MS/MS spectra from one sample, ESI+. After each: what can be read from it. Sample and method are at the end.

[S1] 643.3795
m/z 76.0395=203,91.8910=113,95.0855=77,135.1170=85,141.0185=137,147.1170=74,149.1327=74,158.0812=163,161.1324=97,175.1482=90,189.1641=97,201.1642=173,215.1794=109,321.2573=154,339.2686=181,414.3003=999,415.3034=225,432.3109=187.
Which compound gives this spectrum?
C32H55N2O11+; most likely C32H51NO11 as [M+NH4]+. No structure assigned. Class: Steroids and steroid derivatives. Confidence 0.93. tR 236 s.
Assigned peaks: 76.0395 C2H6NO2+; 95.0855 C7H11+; 135.1170 C10H15+; 141.0185 C6H5O4+; 147.1170 C11H15+; 149.1327 C11H17+; 158.0812 C7H12NO3+; 161.1324 C12H17+; 175.1482 C13H19+; 189.1641 C14H21+; 201.1642 C15H21+; 215.1794 C16H23+; 321.2573 C24H33+; 339.2686 C24H35O+; 414.3003 C26H40NO3+; 432.3109 C26H42NO4+
Structure candidates for C32H51NO11 [M+NH4]+, most likely first: Glycochenodeoxycholic acid 3-glucuronide, CC(CCC(=O)NCC(=O)O)C1CCC2C3C(O)CC4CC(OC5OC(C(=O)O)C(O)C(O)C5O)CCC4(C)C3CCC12C: 0.30; not listed: 0.70

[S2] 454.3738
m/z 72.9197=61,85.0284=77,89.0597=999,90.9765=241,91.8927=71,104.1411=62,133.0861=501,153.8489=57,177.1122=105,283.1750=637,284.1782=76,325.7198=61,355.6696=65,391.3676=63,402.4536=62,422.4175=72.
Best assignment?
C23H52NO7+; most likely C23H48O7 as [M+NH4]+. No structure assigned. Class: Organooxygen compounds. Confidence 0.94. tR 337 s.
Assigned peaks: 85.0284 C4H5O2+; 89.0597 C4H9O2+; 133.0861 C6H13O3+; 177.1122 C8H17O4+; 283.1750 C12H27O7+
Structure candidates for C23H48O7 [M+NH4]+, most likely first: CCCCCCCCCCCOCCOCCOCCOCCOCCOCCO: 0.13; CCCCCCCCCC(C)OCCOCCOCCOCCOCCOCCO (in silico): 0.11; CCCCCCC(CCCC)OCCOCCOCCOCCOCCOCCO: 0.03; CCCCCCCCC(CC)OCCOCCOCCOCCOCCOCCO (in silico): 0.03; not listed: 0.70

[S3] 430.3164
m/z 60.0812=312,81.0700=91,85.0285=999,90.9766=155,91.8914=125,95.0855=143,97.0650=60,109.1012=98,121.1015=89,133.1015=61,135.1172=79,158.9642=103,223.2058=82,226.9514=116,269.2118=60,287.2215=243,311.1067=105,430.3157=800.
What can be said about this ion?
[M+H]+ of CAR 16:1;O2, C23H43NO6 (rule-based lipid annotation). tR 253 s.
Assigned peaks: 60.0812 C3H10N+; 81.0700 C6H9+; 85.0285 C4H5O2+; 95.0855 C7H11+; 97.0650 C6H9O+; 109.1012 C8H13+; 121.1015 C9H13+; 133.1015 C10H13+; 135.1172 C10H15+; 223.2058 C15H27O+; 269.2118 C16H29O3+; 287.2215 C16H31O4+; 430.3157 C23H44NO6+ precursor

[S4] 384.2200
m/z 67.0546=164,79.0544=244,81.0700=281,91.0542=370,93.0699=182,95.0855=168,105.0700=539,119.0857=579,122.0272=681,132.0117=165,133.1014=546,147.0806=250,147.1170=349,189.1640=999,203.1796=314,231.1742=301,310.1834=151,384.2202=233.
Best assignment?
C20H34NO4S+; most likely C20H33NO4S as [M+H]+. No structure assigned. Confidence 0.72. tR 269 s.
Assigned peaks: 67.0546 C5H7+; 79.0544 C6H7+; 81.0700 C6H9+; 91.0542 C7H7+; 93.0699 C7H9+; 95.0855 C7H11+; 105.0700 C8H9+; 119.0857 C9H11+; 122.0272 C3H8NO2S+; 132.0117 C4H6NO2S+; 133.1014 C10H13+; 147.0806 C10H11O+; 147.1170 C11H15+; 189.1640 C14H21+; 203.1796 C15H23+; 231.1742 C16H23O+; 310.1834 C17H28NO2S+; 384.2202 C20H34NO4S+ precursor

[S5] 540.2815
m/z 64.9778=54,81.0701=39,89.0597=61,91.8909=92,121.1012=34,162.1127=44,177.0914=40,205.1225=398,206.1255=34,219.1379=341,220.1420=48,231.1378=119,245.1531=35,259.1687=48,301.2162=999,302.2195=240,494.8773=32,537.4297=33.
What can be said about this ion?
C27H42NO10+; most likely C27H38O10 as [M+NH4]+. No structure assigned. Class: Prenol lipids. Confidence 0.95. tR 290 s.
Assigned peaks: 89.0597 C4H9O2+; 162.1127 C7H16NO3+; 177.0914 C11H13O2+; 205.1225 C13H17O2+; 219.1379 C14H19O2+; 231.1378 C15H19O2+; 259.1687 C17H23O2+; 301.2162 C20H29O2+

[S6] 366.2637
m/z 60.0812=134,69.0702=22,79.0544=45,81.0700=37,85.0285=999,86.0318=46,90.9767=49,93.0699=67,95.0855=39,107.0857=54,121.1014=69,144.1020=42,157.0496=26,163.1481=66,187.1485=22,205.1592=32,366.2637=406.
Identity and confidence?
CAR 14:3, C21H35NO4, [M+H]+; acylcarnitine by its class-specific fragments. tR 266 s.
Assigned peaks: 60.0812 C3H10N+; 79.0544 C6H7+; 85.0285 C4H5O2+; 93.0699 C7H9+; 107.0857 C8H11+; 121.1014 C9H13+; 144.1020 C7H14NO2+; 163.1481 C12H19+; 366.2637 C21H36NO4+ precursor

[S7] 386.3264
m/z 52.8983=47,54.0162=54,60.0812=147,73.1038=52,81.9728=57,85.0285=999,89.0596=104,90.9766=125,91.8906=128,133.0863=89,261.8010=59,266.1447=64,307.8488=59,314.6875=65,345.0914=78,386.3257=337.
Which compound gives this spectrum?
The ion is C22H44NO4+. Class: Fatty Acyls. Confidence 0.96. tR 311 s.
Assigned peaks: 60.0812 C3H10N+; 85.0285 C4H5O2+; 386.3257 C22H44NO4+ precursor

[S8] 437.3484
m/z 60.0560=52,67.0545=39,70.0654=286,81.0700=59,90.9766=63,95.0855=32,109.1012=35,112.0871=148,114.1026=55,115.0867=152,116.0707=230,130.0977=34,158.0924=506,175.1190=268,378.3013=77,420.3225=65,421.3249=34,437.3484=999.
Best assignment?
C24H45N4O3+; most likely C24H44N4O3 as [M+H]+. No structure assigned. Class: Carboxylic acids and derivatives. Confidence 0.98. tR 293 s.
Assigned peaks: 67.0545 C5H7+; 70.0654 C4H8N+; 81.0700 C6H9+; 95.0855 C7H11+; 109.1012 C8H13+; 112.0871 C5H10N3+; 114.1026 C5H12N3+; 115.0867 C5H11N2O+; 116.0707 C5H10NO2+; 130.0977 C5H12N3O+; 158.0924 C6H12N3O2+; 175.1190 C6H15N4O2+; 378.3013 C23H40NO3+; 420.3225 C24H42N3O3+; 437.3484 C24H45N4O3+ precursor

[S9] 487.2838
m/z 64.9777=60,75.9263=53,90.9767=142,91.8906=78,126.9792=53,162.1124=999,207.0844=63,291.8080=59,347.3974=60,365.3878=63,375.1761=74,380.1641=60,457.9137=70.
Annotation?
No confident match or formula. tR 281 s.

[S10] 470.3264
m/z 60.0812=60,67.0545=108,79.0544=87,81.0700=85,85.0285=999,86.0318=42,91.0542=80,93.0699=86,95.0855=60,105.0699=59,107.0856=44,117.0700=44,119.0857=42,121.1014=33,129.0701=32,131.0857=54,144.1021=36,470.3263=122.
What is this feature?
The ion is C29H44NO4+. Class: Fatty Acyls. Confidence 0.99. tR 311 s.
Assigned peaks: 60.0812 C3H10N+; 67.0545 C5H7+; 79.0544 C6H7+; 81.0700 C6H9+; 85.0285 C4H5O2+; 91.0542 C7H7+; 93.0699 C7H9+; 95.0855 C7H11+; 105.0699 C8H9+; 107.0856 C8H11+; 117.0700 C9H9+; 119.0857 C9H11+; 131.0857 C10H11+; 470.3263 C29H44NO4+ precursor

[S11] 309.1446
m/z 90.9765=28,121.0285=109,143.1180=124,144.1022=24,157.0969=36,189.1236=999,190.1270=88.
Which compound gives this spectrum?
C15H21N2O5+; most likely C15H20N2O5 as [M+H]+. No structure assigned. Confidence 0.94. tR 289 s.
Assigned peaks: 121.0285 C7H5O2+; 143.1180 C7H15N2O+; 189.1236 C8H17N2O3+
Structure candidates for C15H20N2O5 [M+H]+, most likely first: 2-acetamido-6-[(2-hydroxybenzoyl)amino]hexanoic acid, CC(=O)NC(CCCCNC(=O)c1ccccc1O)C(=O)O: 0.14; not listed: 0.86

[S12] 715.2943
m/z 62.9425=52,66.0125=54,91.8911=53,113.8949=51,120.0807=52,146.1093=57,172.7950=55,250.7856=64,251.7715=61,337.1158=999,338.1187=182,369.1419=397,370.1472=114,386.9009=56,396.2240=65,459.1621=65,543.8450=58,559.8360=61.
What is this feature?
No annotation. tR 219 s.

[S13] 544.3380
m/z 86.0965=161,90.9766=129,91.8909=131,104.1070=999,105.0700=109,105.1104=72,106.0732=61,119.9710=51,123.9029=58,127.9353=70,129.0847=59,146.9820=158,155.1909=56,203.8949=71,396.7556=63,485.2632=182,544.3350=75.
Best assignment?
Lipid LPC 18:1 (C26H52NO7P, [M+Na]+); chains and positions are not fixed. Another ion of the same compound would help confirm this. Confidence 0.91. tR 326 s.
Assigned peaks: 86.0965 C5H12N+; 104.1070 C5H14NO+; 105.0700 C8H9+; 146.9820 C2H5NaO4P+; 485.2632 C23H43NaO7P+; 544.3350 C26H52NNaO7P+ precursor

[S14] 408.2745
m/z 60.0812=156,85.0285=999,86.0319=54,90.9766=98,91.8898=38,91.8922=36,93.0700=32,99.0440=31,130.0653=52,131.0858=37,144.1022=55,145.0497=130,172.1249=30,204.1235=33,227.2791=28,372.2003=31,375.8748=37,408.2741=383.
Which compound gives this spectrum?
acylcarnitine; CAR 16:4;O; C23H37NO5; [M+H]+. tR 249 s.
Assigned peaks: 60.0812 C3H10N+; 85.0285 C4H5O2+; 130.0653 C9H8N+; 144.1022 C7H14NO2+; 145.0497 C6H9O4+; 408.2741 C23H38NO5+ precursor

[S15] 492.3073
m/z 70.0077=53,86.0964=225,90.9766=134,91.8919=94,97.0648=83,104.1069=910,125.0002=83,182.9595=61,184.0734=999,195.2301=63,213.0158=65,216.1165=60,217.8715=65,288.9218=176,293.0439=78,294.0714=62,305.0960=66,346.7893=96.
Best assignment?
[M+H]+ of LPC 16:2, C24H46NO7P (rule-based lipid annotation). tR 282 s.
Assigned peaks: 86.0964 C5H12N+; 97.0648 C6H9O+; 104.1069 C5H14NO+; 125.0002 C2H6O4P+; 184.0734 C5H15NO4P+; 213.0158 C5H10O7P+

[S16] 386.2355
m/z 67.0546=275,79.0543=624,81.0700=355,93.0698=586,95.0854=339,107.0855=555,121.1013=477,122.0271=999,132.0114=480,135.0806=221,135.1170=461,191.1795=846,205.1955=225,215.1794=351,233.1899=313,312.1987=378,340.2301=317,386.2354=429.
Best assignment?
Ion formula probably C20H36NO4S+. Confidence 0.69. tR 282 s.
Assigned peaks: 67.0546 C5H7+; 79.0543 C6H7+; 81.0700 C6H9+; 93.0698 C7H9+; 95.0854 C7H11+; 107.0855 C8H11+; 121.1013 C9H13+; 122.0271 C3H8NO2S+; 132.0114 C4H6NO2S+; 135.0806 C9H11O+; 135.1170 C10H15+; 191.1795 C14H23+; 205.1955 C15H25+; 215.1794 C16H23+; 233.1899 C16H25O+; 312.1987 C17H30NO2S+; 340.2301 C19H34NO2S+; 386.2354 C20H36NO4S+ precursor

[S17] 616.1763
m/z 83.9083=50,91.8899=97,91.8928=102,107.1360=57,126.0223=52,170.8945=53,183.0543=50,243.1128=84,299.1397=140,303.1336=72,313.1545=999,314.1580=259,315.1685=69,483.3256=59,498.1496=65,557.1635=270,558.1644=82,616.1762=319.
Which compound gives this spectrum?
Unassigned. tR 280 s.

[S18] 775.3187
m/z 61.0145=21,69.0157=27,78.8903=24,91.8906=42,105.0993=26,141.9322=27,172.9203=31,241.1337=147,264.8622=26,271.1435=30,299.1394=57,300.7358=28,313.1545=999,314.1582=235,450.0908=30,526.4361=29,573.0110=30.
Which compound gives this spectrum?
C40H47N4O12+; most likely C40H46N4O12 as [M+H]+. No structure assigned. Class: Tetrapyrroles and derivatives. Confidence 0.92. tR 274 s.
Assigned peaks: 241.1337 C15H17N2O+; 299.1394 C17H19N2O3+; 313.1545 C18H21N2O3+

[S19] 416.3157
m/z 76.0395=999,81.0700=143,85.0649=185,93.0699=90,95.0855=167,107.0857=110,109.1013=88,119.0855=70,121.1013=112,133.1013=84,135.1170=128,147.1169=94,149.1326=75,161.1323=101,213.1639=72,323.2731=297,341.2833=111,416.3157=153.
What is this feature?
The ion is C26H42NO3+. Class: Steroids and steroid derivatives. Confidence 1.00. tR 260 s.
Assigned peaks: 76.0395 C2H6NO2+; 81.0700 C6H9+; 85.0649 C5H9O+; 93.0699 C7H9+; 95.0855 C7H11+; 107.0857 C8H11+; 109.1013 C8H13+; 119.0855 C9H11+; 121.1013 C9H13+; 133.1013 C10H13+; 135.1170 C10H15+; 147.1169 C11H15+; 149.1326 C11H17+; 161.1323 C12H17+; 213.1639 C16H21+; 323.2731 C24H35+; 341.2833 C24H37O+; 416.3157 C26H42NO3+ precursor

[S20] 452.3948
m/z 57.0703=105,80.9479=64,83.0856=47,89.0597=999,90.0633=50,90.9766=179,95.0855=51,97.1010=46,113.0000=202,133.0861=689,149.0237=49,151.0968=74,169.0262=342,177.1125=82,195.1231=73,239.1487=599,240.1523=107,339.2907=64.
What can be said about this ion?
C24H54NO6+; most likely C24H50O6 as [M+NH4]+. No structure assigned. Confidence 0.90. tR 407 s.
Assigned peaks: 57.0703 C4H9+; 83.0856 C6H11+; 95.0855 C7H11+; 97.1010 C7H13+; 151.0968 C6H15O4+; 195.1231 C8H19O5+; 239.1487 C10H23O6+; 339.2907 C21H39O3+
Structure candidates for C24H50O6 [M+NH4]+, most likely first: CCCCCCCCCCCCCCOCCOCCOCCOCCOCCO: 0.44; not listed: 0.56

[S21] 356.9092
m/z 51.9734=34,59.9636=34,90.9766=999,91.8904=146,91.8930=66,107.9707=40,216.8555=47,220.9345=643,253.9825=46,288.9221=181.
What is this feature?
Unknown. tR 366 s.

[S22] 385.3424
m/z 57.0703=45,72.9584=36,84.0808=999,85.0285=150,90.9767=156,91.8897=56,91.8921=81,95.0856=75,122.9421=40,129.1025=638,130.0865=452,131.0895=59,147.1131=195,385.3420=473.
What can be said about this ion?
Neutral formula C22H44N2O3 ([M+H]+); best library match Lys-C16:0, SMILES CCCCCCCCCCCCCCCC(=O)NC(CCCCN)C(=O)O. Could also be CCCCCCCCCCCCCCCC(=O)NCCCCC(N)C(=O)O. (Carboxylic acids and derivatives). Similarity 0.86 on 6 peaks. tR 297 s.
Assigned peaks: 57.0703 C4H9+; 84.0808 C5H10N+; 95.0856 C7H11+; 129.1025 C6H13N2O+; 130.0865 C6H12NO2+; 147.1131 C6H15N2O2+; 385.3420 C22H45N2O3+ precursor

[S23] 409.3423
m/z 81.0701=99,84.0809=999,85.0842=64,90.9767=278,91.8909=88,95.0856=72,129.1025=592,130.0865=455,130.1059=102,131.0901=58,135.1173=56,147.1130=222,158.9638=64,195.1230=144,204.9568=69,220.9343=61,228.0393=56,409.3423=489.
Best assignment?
C24H45N2O3+; most likely C24H44N2O3 as [M+H]+. No structure assigned. Class: Carboxylic acids and derivatives. Confidence 0.94. tR 289 s.
Assigned peaks: 81.0701 C6H9+; 84.0809 C5H10N+; 95.0856 C7H11+; 129.1025 C6H13N2O+; 130.0865 C6H12NO2+; 135.1173 C10H15+; 147.1130 C6H15N2O2+; 409.3423 C24H45N2O3+ precursor

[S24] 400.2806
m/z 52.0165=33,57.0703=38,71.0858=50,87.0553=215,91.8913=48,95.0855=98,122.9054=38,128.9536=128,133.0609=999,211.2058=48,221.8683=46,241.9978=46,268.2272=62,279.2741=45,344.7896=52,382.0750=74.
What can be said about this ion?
C20H38N3O5+; most likely C20H37N3O5 as [M+H]+. No structure assigned. Class: Carboxylic acids and derivatives. Confidence 0.95. tR 300 s.
Assigned peaks: 71.0858 C5H11+; 87.0553 C3H7N2O+; 95.0855 C7H11+; 133.0609 C4H9N2O3+; 211.2058 C14H27O+; 268.2272 C16H30NO2+
Structure candidates for C20H37N3O5 [M+H]+, most likely first: CCCCCCCCCCCCCC(=O)NCC(=O)NC(CC(N)=O)C(=O)O: 0.44; CCCCCCCCCCCCCC(=O)NC(CC(N)=O)C(=O)NCC(=O)O (in silico): 0.06; not listed: 0.50

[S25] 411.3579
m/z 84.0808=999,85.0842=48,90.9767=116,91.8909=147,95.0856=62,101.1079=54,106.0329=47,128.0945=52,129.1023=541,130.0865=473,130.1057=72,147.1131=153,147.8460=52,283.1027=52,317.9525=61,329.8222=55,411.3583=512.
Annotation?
C24H47N2O3+; most likely C24H46N2O3 as [M+H]+. No structure assigned. Class: Carboxylic acids and derivatives. Confidence 0.97. tR 304 s.
Assigned peaks: 84.0808 C5H10N+; 95.0856 C7H11+; 101.1079 C5H13N2+; 129.1023 C6H13N2O+; 130.0865 C6H12NO2+; 147.1131 C6H15N2O2+; 411.3583 C24H47N2O3+ precursor

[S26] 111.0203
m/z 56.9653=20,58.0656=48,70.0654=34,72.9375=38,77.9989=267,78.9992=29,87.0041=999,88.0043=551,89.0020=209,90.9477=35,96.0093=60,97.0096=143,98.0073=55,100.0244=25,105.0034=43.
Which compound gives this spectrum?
No annotation. tR 341 s.

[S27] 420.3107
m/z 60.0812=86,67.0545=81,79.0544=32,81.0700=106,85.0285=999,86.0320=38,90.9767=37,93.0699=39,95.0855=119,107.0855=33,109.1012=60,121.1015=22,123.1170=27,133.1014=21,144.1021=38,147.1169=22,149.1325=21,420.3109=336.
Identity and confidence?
Fragments are those of a acylcarnitine. Mass fits CAR 18:4, C25H41NO4, as [M+H]+. The chain is known only by its carbons and double bonds. tR 296 s.
Assigned peaks: 60.0812 C3H10N+; 67.0545 C5H7+; 81.0700 C6H9+; 85.0285 C4H5O2+; 95.0855 C7H11+; 109.1012 C8H13+; 420.3109 C25H42NO4+ precursor

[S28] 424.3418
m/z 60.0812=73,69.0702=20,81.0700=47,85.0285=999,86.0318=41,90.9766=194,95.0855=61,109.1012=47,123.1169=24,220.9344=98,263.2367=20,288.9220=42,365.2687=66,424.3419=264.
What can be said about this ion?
CAR 18:2, C25H45NO4, [M+H]+; acylcarnitine by its class-specific fragments. tR 325 s.
Assigned peaks: 60.0812 C3H10N+; 81.0700 C6H9+; 85.0285 C4H5O2+; 95.0855 C7H11+; 109.1012 C8H13+; 365.2687 C22H37O4+; 424.3419 C25H46NO4+ precursor

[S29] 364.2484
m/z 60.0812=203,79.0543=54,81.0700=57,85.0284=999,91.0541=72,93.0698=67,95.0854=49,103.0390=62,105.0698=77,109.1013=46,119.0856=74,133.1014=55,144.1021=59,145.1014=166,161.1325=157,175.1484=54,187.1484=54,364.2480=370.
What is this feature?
The ion is C21H34NO4+. Class: Fatty Acyls. Confidence 1.00. tR 253 s.
Assigned peaks: 60.0812 C3H10N+; 79.0543 C6H7+; 81.0700 C6H9+; 85.0284 C4H5O2+; 91.0541 C7H7+; 93.0698 C7H9+; 95.0854 C7H11+; 103.0390 C4H7O3+; 105.0698 C8H9+; 109.1013 C8H13+; 119.0856 C9H11+; 133.1014 C10H13+; 144.1021 C7H14NO2+; 145.1014 C11H13+; 161.1325 C12H17+; 175.1484 C13H19+; 187.1484 C14H19+; 364.2480 C21H34NO4+ precursor

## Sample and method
Species: Homo sapiens
Instrument: Q Exactive
Preparation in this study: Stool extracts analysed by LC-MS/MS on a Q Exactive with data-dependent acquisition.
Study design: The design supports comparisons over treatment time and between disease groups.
Material: feces
Time: week 0
Clinical group: Crohn's disease
Data set: Untargeted Metabolomics Samples UCSD
